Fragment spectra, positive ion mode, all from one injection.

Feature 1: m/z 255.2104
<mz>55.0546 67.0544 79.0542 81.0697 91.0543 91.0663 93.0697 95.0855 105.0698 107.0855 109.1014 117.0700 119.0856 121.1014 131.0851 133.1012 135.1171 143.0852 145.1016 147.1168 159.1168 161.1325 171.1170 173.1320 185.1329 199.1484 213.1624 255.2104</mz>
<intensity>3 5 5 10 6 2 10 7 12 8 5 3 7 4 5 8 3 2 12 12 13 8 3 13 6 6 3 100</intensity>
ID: Composition C19H27+; not identified further. Likely class: Steroids and steroid derivatives. Confidence 1.00. RT 377 s.
Assigned peaks: 255.2104 C19H27+ precursor; 199.1484 C15H19+; 185.1329 C14H17+; 173.1320 C13H17+; 171.1170 C13H15+; 161.1325 C12H17+; 159.1168 C12H15+; 147.1168 C11H15+; 145.1016 C11H13+; 143.0852 C11H11+; 135.1171 C10H15+; 133.1012 C10H13+; 131.0851 C10H11+; 121.1014 C9H13+; 119.0856 C9H11+; 117.0700 C9H9+; 109.1014 C8H13+; 107.0855 C8H11+; 105.0698 C8H9+; 95.0855 C7H11+; 93.0697 C7H9+; 91.0543 C7H7+; 81.0697 C6H9+; 79.0542 C6H7+; 67.0544 C5H7+; 55.0546 C4H7+

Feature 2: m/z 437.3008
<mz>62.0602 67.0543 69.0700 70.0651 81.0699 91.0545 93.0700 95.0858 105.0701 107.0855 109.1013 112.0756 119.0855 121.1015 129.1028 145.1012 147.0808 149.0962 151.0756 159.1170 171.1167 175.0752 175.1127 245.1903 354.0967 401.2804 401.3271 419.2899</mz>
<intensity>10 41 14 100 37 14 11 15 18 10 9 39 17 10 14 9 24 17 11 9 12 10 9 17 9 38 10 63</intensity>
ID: Tentative composition C24H41N2O5+. Confidence 0.64. RT 378 s.
Assigned peaks: 419.2899 C24H39N2O4+; 401.2804 C24H37N2O3+; 245.1903 C17H25O+; 175.0752 C11H11O2+; 171.1167 C13H15+; 159.1170 C12H15+; 151.0756 C9H11O2+; 149.0962 C10H13O+; 147.0808 C10H11O+; 145.1012 C11H13+; 129.1028 C6H13N2O+; 121.1015 C9H13+; 119.0855 C9H11+; 112.0756 C6H10NO+; 109.1013 C8H13+; 107.0855 C8H11+; 105.0701 C8H9+; 95.0858 C7H11+; 93.0700 C7H9+; 91.0545 C7H7+; 81.0699 C6H9+; 70.0651 C4H8N+; 69.0700 C5H9+; 67.0543 C5H7+; 62.0602 C2H8NO+

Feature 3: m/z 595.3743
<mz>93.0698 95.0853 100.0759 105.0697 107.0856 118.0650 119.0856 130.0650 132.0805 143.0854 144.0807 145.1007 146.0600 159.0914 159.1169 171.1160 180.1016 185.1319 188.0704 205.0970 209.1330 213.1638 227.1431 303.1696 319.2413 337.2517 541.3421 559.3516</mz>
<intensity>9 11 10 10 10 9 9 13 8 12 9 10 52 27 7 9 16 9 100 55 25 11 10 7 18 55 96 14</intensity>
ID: Neutral formula C35H50N2O6 ([M+H]+); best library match Trp-CA, SMILES CC(CCC(=O)NC(Cc1c[nH]c2ccccc12)C(=O)O)C1CCC2C3C(O)CC4CC(O)CCC4(C)C3CC(O)C12C. Stereochemistry is not determined. RT 378 s.
Assigned peaks: 541.3421 C35H45N2O3+; 337.2517 C24H33O+; 319.2413 C24H31+; 227.1431 C16H19O+; 213.1638 C16H21+; 209.1330 C16H17+; 205.0970 C11H13N2O2+ (*NC(Cc1c[nH]c2ccccc12)C(=O)O); 188.0704 C11H10NO2+ (*C(Cc1c[nH]c2ccccc12)C(=O)O); 185.1319 C14H17+; 171.1160 C13H15+; 159.1169 C12H15+; 159.0914 C10H11N2+ tryptophan immonium; 146.0600 C9H8NO+; 145.1007 C11H13+; 144.0807 C10H10N+; 143.0854 C11H11+; 132.0805 C9H10N+ (*Cc1c[nH]c2ccccc12); 130.0650 C9H8N+ indolylmethyl (quinolinium); 119.0856 C9H11+; 118.0650 C8H8N+ (*c1c[nH]c2ccccc12); 107.0856 C8H11+; 105.0697 C8H9+; 100.0759 C5H10NO+; 95.0853 C7H11+; 93.0698 C7H9+

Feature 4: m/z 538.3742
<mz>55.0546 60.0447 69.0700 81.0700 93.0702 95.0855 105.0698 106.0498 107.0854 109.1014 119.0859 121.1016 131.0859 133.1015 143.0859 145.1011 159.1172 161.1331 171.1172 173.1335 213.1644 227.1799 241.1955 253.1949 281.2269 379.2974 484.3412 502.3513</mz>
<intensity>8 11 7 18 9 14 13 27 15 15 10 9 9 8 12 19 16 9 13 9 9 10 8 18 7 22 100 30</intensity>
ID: Likely formula C30H51NO7 ([M+H]+, ion C30H52NO7+). Likely class: Steroids and steroid derivatives. Confidence 0.98. RT 379 s.
Assigned peaks: 502.3513 C30H48NO5+; 484.3412 C30H46NO4+; 281.2269 C21H29+; 253.1949 C19H25+; 241.1955 C18H25+; 227.1799 C17H23+; 213.1644 C16H21+; 171.1172 C13H15+; 161.1331 C12H17+; 159.1172 C12H15+; 145.1011 C11H13+; 143.0859 C11H11+; 133.1015 C10H13+; 131.0859 C10H11+; 121.1016 C9H13+; 119.0859 C9H11+; 109.1014 C8H13+; 107.0854 C8H11+; 106.0498 C3H8NO3+; 105.0698 C8H9+; 95.0855 C7H11+; 93.0702 C7H9+; 81.0700 C6H9+; 69.0700 C5H9+; 60.0447 C2H6NO+; 55.0546 C4H7+
Chance of each structure for C30H51NO7 [M+H]+: CC(CCCC(C)C1CCC2C3C(O)CC4CC(O)CCC4(C)C3CC(O)C12C)C(=O)NC(CO)C(=O)O (in silico) 15%; something else 85%

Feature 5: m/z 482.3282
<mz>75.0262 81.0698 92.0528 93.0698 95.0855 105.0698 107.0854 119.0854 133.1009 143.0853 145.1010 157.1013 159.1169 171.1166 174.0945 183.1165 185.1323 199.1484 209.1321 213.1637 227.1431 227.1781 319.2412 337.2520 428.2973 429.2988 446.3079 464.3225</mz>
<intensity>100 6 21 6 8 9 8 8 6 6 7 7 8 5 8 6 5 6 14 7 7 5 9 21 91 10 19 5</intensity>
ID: Likely formula C27H47NO4S ([M+H]+, ion C27H48NO4S+). Likely class: Steroids and steroid derivatives. Confidence 0.99. RT 379 s.
Assigned peaks: 446.3079 C27H44NO2S+; 428.2973 C27H42NOS+; 337.2520 C24H33O+; 319.2412 C24H31+; 227.1431 C16H19O+; 213.1637 C16H21+; 209.1321 C16H17+; 199.1484 C15H19+; 185.1323 C14H17+; 183.1165 C14H15+; 174.0945 C8H16NOS+; 171.1166 C13H15+; 159.1169 C12H15+; 157.1013 C12H13+; 145.1010 C11H13+; 143.0853 C11H11+; 133.1009 C10H13+; 119.0854 C9H11+; 107.0854 C8H11+; 105.0698 C8H9+; 95.0855 C7H11+; 93.0698 C7H9+; 92.0528 C3H10NS+; 81.0698 C6H9+; 75.0262 C3H7S+
Chance of each structure for C27H47NO4S [M+H]+: CSCCNC(=O)CCC(C)C1CCC2C3C(O)CC4CC(O)CCC4(C)C3CC(O)C12C 45%; CSCCNC(=O)CCC(C)C1CCC2C3C(O)C(O)C4CC(O)CCC4(C)C3CCC12C 14%; CSCCNC(=O)CCC(C)C1C(O)CC2C3C(O)CC4CC(O)CCC4(C)C3CCC21C (in silico) 3%; something else 38%

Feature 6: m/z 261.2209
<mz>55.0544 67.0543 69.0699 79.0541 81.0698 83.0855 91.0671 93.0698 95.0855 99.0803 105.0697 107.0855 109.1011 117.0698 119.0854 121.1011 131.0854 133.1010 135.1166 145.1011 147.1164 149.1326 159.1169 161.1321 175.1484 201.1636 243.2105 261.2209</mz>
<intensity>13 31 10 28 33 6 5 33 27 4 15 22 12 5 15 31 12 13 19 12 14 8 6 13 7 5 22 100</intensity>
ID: Composition C18H29O+; not identified further. Confidence 1.00. RT 382 s.
Assigned peaks: 261.2209 C18H29O+ precursor; 243.2105 C18H27+; 201.1636 C15H21+; 175.1484 C13H19+; 161.1321 C12H17+; 159.1169 C12H15+; 149.1326 C11H17+; 147.1164 C11H15+; 145.1011 C11H13+; 135.1166 C10H15+; 133.1010 C10H13+; 131.0854 C10H11+; 121.1011 C9H13+; 119.0854 C9H11+; 117.0698 C9H9+; 109.1011 C8H13+; 107.0855 C8H11+; 105.0697 C8H9+; 99.0803 C6H11O+; 95.0855 C7H11+; 93.0698 C7H9+; 83.0855 C6H11+; 81.0698 C6H9+; 79.0541 C6H7+; 69.0699 C5H9+; 67.0543 C5H7+; 55.0544 C4H7+

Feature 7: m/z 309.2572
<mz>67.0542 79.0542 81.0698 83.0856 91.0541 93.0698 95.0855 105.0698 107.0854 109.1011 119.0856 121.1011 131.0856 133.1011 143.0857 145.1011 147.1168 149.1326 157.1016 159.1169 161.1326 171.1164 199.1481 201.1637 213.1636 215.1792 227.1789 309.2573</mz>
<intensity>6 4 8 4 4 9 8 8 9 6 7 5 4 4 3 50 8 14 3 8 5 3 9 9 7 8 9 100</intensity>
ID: Tentative composition C23H33+. May be an in-source fragment. Confidence 0.78. RT 392 s.
Assigned peaks: 309.2573 C23H33+ precursor; 227.1789 C17H23+; 215.1792 C16H23+; 213.1636 C16H21+; 201.1637 C15H21+; 199.1481 C15H19+; 171.1164 C13H15+; 161.1326 C12H17+; 159.1169 C12H15+; 157.1016 C12H13+; 149.1326 C11H17+; 147.1168 C11H15+; 145.1011 C11H13+; 143.0857 C11H11+; 133.1011 C10H13+; 131.0856 C10H11+; 121.1011 C9H13+; 119.0856 C9H11+; 109.1011 C8H13+; 107.0854 C8H11+; 105.0698 C8H9+; 95.0855 C7H11+; 93.0698 C7H9+; 91.0541 C7H7+; 83.0856 C6H11+; 81.0698 C6H9+; 79.0542 C6H7+; 67.0542 C5H7+

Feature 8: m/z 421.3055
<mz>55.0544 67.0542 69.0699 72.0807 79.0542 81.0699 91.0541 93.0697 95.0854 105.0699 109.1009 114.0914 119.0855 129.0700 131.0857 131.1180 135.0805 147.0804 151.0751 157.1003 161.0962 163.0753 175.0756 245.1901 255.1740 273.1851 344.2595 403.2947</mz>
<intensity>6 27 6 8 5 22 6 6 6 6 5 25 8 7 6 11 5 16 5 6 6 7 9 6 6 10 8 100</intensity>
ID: Likely formula C24H40N2O4 ([M+H]+, ion C24H41N2O4+). Confidence 0.81. RT 392 s.
Assigned peaks: 403.2947 C24H39N2O3+; 344.2595 C22H34NO2+; 273.1851 C18H25O2+; 245.1901 C17H25O+; 175.0756 C11H11O2+; 163.0753 C10H11O2+; 161.0962 C11H13O+; 157.1003 C12H13+; 151.0751 C9H11O2+; 147.0804 C10H11O+; 135.0805 C9H11O+; 131.1180 C6H15N2O+; 131.0857 C10H11+; 129.0700 C10H9+; 119.0855 C9H11+; 114.0914 C6H12NO+; 109.1009 C8H13+; 105.0699 C8H9+; 95.0854 C7H11+; 93.0697 C7H9+; 91.0541 C7H7+; 81.0699 C6H9+; 79.0542 C6H7+; 72.0807 C4H10N+; 69.0699 C5H9+; 67.0542 C5H7+; 55.0544 C4H7+

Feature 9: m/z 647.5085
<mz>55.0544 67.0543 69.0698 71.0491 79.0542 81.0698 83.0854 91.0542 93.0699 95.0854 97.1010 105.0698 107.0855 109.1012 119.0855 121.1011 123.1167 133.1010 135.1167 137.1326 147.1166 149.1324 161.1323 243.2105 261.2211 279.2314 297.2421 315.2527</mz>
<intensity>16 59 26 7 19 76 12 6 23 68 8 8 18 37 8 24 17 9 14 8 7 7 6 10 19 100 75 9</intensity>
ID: Composition C36H71O9+; not identified further. Another ion of the same compound would help confirm this. Confidence 0.96. RT 396 s.
Assigned peaks: 315.2527 C18H35O4+; 297.2421 C18H33O3+; 279.2314 C18H31O2+; 261.2211 C18H29O+; 243.2105 C18H27+; 161.1323 C12H17+; 149.1324 C11H17+; 147.1166 C11H15+; 137.1326 C10H17+; 135.1167 C10H15+; 133.1010 C10H13+; 123.1167 C9H15+; 121.1011 C9H13+; 119.0855 C9H11+; 109.1012 C8H13+; 107.0855 C8H11+; 105.0698 C8H9+; 97.1010 C7H13+; 95.0854 C7H11+; 93.0699 C7H9+; 91.0542 C7H7+; 83.0854 C6H11+; 81.0698 C6H9+; 79.0542 C6H7+; 71.0491 C4H7O+; 69.0698 C5H9+; 67.0543 C5H7+; 55.0544 C4H7+

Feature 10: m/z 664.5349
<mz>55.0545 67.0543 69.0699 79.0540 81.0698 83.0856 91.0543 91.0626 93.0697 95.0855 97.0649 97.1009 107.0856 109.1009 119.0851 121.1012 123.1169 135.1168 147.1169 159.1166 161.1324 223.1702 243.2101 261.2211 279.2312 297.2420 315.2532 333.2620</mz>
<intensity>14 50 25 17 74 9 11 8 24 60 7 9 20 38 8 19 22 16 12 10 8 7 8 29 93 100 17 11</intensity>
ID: Likely formula C36H70O9 ([M+NH4]+, ion C36H74NO9+). Likely class: Fatty Acyls. Confidence 0.96. RT 396 s.
Assigned peaks: 333.2620 C18H37O5+; 315.2532 C18H35O4+; 297.2420 C18H33O3+; 279.2312 C18H31O2+; 261.2211 C18H29O+; 243.2101 C18H27+; 161.1324 C12H17+; 159.1166 C12H15+; 147.1169 C11H15+; 135.1168 C10H15+; 123.1169 C9H15+; 121.1012 C9H13+; 119.0851 C9H11+; 109.1009 C8H13+; 107.0856 C8H11+; 97.1009 C7H13+; 97.0649 C6H9O+; 95.0855 C7H11+; 93.0697 C7H9+; 91.0543 C7H7+; 83.0856 C6H11+; 81.0698 C6H9+; 79.0540 C6H7+; 69.0699 C5H9+; 67.0543 C5H7+; 55.0545 C4H7+

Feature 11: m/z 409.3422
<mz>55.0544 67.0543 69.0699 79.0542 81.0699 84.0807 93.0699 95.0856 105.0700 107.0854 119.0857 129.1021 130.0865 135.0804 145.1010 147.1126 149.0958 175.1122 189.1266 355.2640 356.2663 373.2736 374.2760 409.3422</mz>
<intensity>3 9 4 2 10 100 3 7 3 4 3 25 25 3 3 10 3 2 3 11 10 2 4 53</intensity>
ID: Likely formula C24H44N2O3 ([M+H]+, ion C24H45N2O3+). Likely class: Carboxylic acids and derivatives. Confidence 0.95. RT 398 s.
Assigned peaks: 409.3422 C24H45N2O3+ precursor; 147.1126 C6H15N2O2+; 130.0865 C6H12NO2+; 129.1021 C6H13N2O+; 95.0856 C7H11+; 84.0807 C5H10N+; 81.0699 C6H9+; 67.0543 C5H7+

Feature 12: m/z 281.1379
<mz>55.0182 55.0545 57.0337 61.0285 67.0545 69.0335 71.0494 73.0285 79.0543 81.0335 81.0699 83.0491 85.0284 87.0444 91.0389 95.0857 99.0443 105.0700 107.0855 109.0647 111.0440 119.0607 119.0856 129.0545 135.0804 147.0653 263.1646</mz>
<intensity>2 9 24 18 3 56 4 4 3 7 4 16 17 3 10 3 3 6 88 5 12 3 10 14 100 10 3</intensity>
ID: Composition C15H21O5+; not identified further. Confidence 1.00. RT 398 s.
Assigned peaks: 147.0653 C6H11O4+; 135.0804 C9H11O+; 129.0545 C6H9O3+; 119.0856 C9H11+; 111.0440 C6H7O2+; 109.0647 C7H9O+; 107.0855 C8H11+; 105.0700 C8H9+; 91.0389 C3H7O3+; 85.0284 C4H5O2+; 83.0491 C5H7O+; 81.0335 C5H5O+; 73.0285 C3H5O2+; 71.0494 C4H7O+; 69.0335 C4H5O+; 61.0285 C2H5O2+; 57.0337 C3H5O+; 55.0545 C4H7+
Chance of each structure for C15H22O6 [M+H-H2O]+: Cc1ccc(C2OC(CO)C(O)C(C(O)CO)O2)cc1C 27%; Cc1ccc(C2OCC(O)C(C(O)C(O)CO)O2)cc1C 9%; Cc1ccc(C2OCC(O)C(C(O)C(O)CO)O2)c(C)c1 7%; something else 57%

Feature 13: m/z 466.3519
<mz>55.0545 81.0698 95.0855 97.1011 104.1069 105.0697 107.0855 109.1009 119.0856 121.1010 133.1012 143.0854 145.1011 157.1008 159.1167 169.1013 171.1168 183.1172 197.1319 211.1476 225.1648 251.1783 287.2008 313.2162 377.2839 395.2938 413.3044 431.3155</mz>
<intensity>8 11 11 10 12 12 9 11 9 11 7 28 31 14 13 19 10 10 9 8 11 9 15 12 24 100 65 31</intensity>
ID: Composition C27H48NO5+; not identified further. Likely class: Steroids and steroid derivatives. Confidence 1.00. RT 399 s.
Assigned peaks: 431.3155 C27H43O4+; 413.3044 C27H41O3+; 395.2938 C27H39O2+; 377.2839 C27H37O+; 251.1783 C19H23+; 211.1476 C16H19+; 197.1319 C15H17+; 183.1172 C14H15+; 171.1168 C13H15+; 169.1013 C13H13+; 159.1167 C12H15+; 157.1008 C12H13+; 145.1011 C11H13+; 143.0854 C11H11+; 133.1012 C10H13+; 121.1010 C9H13+; 119.0856 C9H11+; 109.1009 C8H13+; 107.0855 C8H11+; 105.0697 C8H9+; 97.1011 C7H13+; 95.0855 C7H11+; 81.0698 C6H9+; 55.0545 C4H7+

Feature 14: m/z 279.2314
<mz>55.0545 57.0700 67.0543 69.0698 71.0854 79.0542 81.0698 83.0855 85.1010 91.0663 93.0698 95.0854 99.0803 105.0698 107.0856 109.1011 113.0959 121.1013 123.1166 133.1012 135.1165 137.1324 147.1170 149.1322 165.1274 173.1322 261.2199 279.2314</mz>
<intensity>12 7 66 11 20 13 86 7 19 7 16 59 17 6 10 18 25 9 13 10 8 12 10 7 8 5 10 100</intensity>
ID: Composition C18H31O2+; not identified further. Likely class: Fatty Acyls. Confidence 1.00. RT 400 s.
Assigned peaks: 279.2314 C18H31O2+ precursor; 165.1274 C11H17O+; 149.1322 C11H17+; 147.1170 C11H15+; 137.1324 C10H17+; 135.1165 C10H15+; 133.1012 C10H13+; 123.1166 C9H15+; 121.1013 C9H13+; 113.0959 C7H13O+; 109.1011 C8H13+; 107.0856 C8H11+; 105.0698 C8H9+; 99.0803 C6H11O+; 95.0854 C7H11+; 93.0698 C7H9+; 85.1010 C6H13+; 83.0855 C6H11+; 81.0698 C6H9+; 79.0542 C6H7+; 71.0854 C5H11+; 69.0698 C5H9+; 67.0543 C5H7+; 57.0700 C4H9+; 55.0545 C4H7+

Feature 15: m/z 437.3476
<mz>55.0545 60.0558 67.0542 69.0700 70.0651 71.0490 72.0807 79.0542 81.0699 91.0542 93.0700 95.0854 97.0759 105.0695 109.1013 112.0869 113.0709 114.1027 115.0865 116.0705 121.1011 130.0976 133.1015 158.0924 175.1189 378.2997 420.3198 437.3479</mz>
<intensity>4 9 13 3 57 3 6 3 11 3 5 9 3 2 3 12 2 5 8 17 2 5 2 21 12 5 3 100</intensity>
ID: Likely formula C24H44N4O3 ([M+H]+, ion C24H45N4O3+). Likely class: Carboxylic acids and derivatives. Confidence 0.97. RT 400 s.
Assigned peaks: 437.3479 C24H45N4O3+ precursor; 378.2997 C23H40NO3+; 175.1189 C6H15N4O2+; 158.0924 C6H12N3O2+; 133.1015 C10H13+; 130.0976 C5H12N3O+; 121.1011 C9H13+; 116.0705 C5H10NO2+; 115.0865 C5H11N2O+; 114.1027 C5H12N3+; 112.0869 C5H10N3+; 109.1013 C8H13+; 97.0759 C5H9N2+; 95.0854 C7H11+; 93.0700 C7H9+; 91.0542 C7H7+; 81.0699 C6H9+; 79.0542 C6H7+; 72.0807 C4H10N+; 71.0490 C4H7O+; 70.0651 C4H8N+; 69.0700 C5H9+; 67.0542 C5H7+; 55.0545 C4H7+

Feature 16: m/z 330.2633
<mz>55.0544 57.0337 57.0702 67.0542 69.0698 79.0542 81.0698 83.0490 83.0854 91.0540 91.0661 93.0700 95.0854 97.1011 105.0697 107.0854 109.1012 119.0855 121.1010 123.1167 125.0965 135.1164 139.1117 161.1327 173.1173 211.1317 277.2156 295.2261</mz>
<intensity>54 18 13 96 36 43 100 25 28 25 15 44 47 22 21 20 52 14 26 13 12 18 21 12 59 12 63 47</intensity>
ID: Composition C18H36NO4+; not identified further. Confidence 1.00. RT 401 s.
Assigned peaks: 295.2261 C18H31O3+; 277.2156 C18H29O2+; 173.1173 C9H17O3+; 161.1327 C12H17+; 139.1117 C9H15O+; 135.1164 C10H15+; 125.0965 C8H13O+; 123.1167 C9H15+; 121.1010 C9H13+; 119.0855 C9H11+; 109.1012 C8H13+; 107.0854 C8H11+; 105.0697 C8H9+; 97.1011 C7H13+; 95.0854 C7H11+; 93.0700 C7H9+; 91.0540 C7H7+; 83.0854 C6H11+; 83.0490 C5H7O+; 81.0698 C6H9+; 79.0542 C6H7+; 69.0698 C5H9+; 67.0542 C5H7+; 57.0702 C4H9+; 57.0337 C3H5O+; 55.0544 C4H7+

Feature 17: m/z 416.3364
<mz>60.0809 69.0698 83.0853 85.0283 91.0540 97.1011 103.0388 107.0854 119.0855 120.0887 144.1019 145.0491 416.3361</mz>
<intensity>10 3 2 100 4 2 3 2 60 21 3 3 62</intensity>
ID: acylcarnitine; CAR 16:0;O; C23H45NO5; [M+H]+. Only the carbons, unsaturation and extra oxygens of the chain are known. RT 402 s.
Assigned peaks: 416.3361 C23H46NO5+ precursor; 119.0855 C9H11+; 85.0283 C4H5O2+; 60.0809 C3H10N+

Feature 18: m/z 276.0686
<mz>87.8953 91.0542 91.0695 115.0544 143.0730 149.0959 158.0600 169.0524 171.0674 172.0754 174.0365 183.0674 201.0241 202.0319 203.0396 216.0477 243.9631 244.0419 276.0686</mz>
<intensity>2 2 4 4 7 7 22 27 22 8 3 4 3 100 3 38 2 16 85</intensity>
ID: Composition C14H14NO3S+; not identified further. Confidence 0.99. RT 403 s.
Assigned peaks: 276.0686 C14H14NO3S+ precursor; 244.0419 C13H10NO2S+; 216.0477 C12H10NOS+; 202.0319 C11H8NOS+; 172.0754 C11H10NO+; 171.0674 C11H9NO+•; 169.0524 C11H7NO+•; 158.0600 C10H8NO+

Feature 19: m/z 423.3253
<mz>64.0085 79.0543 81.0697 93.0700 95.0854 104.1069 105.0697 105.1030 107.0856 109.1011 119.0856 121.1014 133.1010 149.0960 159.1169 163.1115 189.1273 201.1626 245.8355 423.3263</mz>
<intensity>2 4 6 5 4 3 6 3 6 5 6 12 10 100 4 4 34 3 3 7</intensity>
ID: Composition C29H43O2+; not identified further. Likely class: Prenol lipids. Confidence 0.99. RT 405 s.
Assigned peaks: 423.3263 C29H43O2+ precursor; 189.1273 C13H17O+; 159.1169 C12H15+; 149.0960 C10H13O+; 133.1010 C10H13+; 121.1014 C9H13+; 119.0856 C9H11+; 109.1011 C8H13+; 107.0856 C8H11+; 105.0697 C8H9+; 95.0854 C7H11+; 93.0700 C7H9+; 81.0697 C6H9+

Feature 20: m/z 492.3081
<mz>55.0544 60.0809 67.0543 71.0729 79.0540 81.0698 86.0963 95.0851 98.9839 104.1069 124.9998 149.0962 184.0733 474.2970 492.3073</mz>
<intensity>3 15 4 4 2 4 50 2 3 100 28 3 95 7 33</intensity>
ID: LPC 16:2, C24H46NO7P, [M+H]+; lysophosphatidylcholine by its class-specific fragments. The chain is known only by its carbons and double bonds. RT 407 s.
Assigned peaks: 492.3073 C24H47NO7P+ precursor; 474.2970 C24H45NO6P+; 184.0733 C5H15NO4P+; 124.9998 C2H6O4P+; 104.1069 C5H14NO+; 86.0963 C5H12N+; 81.0698 C6H9+; 67.0543 C5H7+; 60.0809 C3H10N+

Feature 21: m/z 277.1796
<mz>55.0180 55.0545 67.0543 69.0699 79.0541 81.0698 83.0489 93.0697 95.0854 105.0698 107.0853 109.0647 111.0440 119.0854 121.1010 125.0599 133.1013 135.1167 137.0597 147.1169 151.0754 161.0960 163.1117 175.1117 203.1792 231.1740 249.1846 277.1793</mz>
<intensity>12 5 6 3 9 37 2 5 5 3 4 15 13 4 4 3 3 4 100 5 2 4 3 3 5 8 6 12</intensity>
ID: Composition C17H25O3+; not identified further. Confidence 1.00. RT 407 s.
Assigned peaks: 277.1793 C17H25O3+ precursor; 249.1846 C16H25O2+; 231.1740 C16H23O+; 203.1792 C15H23+; 161.0960 C11H13O+; 147.1169 C11H15+; 137.0597 C8H9O2+; 121.1010 C9H13+; 119.0854 C9H11+; 111.0440 C6H7O2+; 109.0647 C7H9O+; 95.0854 C7H11+; 93.0697 C7H9+; 81.0698 C6H9+; 79.0541 C6H7+; 67.0543 C5H7+; 55.0545 C4H7+; 55.0180 C3H3O+

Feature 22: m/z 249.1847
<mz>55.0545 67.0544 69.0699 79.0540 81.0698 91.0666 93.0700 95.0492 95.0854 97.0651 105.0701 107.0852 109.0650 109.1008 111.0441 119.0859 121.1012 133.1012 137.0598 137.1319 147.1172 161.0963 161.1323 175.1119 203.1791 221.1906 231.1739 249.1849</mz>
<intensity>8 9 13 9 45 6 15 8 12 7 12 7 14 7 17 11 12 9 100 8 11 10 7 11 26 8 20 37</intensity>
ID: Composition C16H25O2+; not identified further. Confidence 0.99. RT 407 s.
Assigned peaks: 249.1849 C16H25O2+ precursor; 231.1739 C16H23O+; 221.1906 C15H25O+; 203.1791 C15H23+; 175.1119 C12H15O+; 161.1323 C12H17+; 161.0963 C11H13O+; 147.1172 C11H15+; 137.1319 C10H17+; 137.0598 C8H9O2+; 133.1012 C10H13+; 121.1012 C9H13+; 119.0859 C9H11+; 111.0441 C6H7O2+; 109.1008 C8H13+; 109.0650 C7H9O+; 107.0852 C8H11+; 105.0701 C8H9+; 97.0651 C6H9O+; 95.0854 C7H11+; 95.0492 C6H7O+; 93.0700 C7H9+; 81.0698 C6H9+; 79.0540 C6H7+; 69.0699 C5H9+; 67.0544 C5H7+; 55.0545 C4H7+

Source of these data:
Species: Mus musculus
Acquired on: Q Exactive
Sample metadata: extract: 70% methanol; material: cecum
Dataset: BAAT knockout mouse metabolome
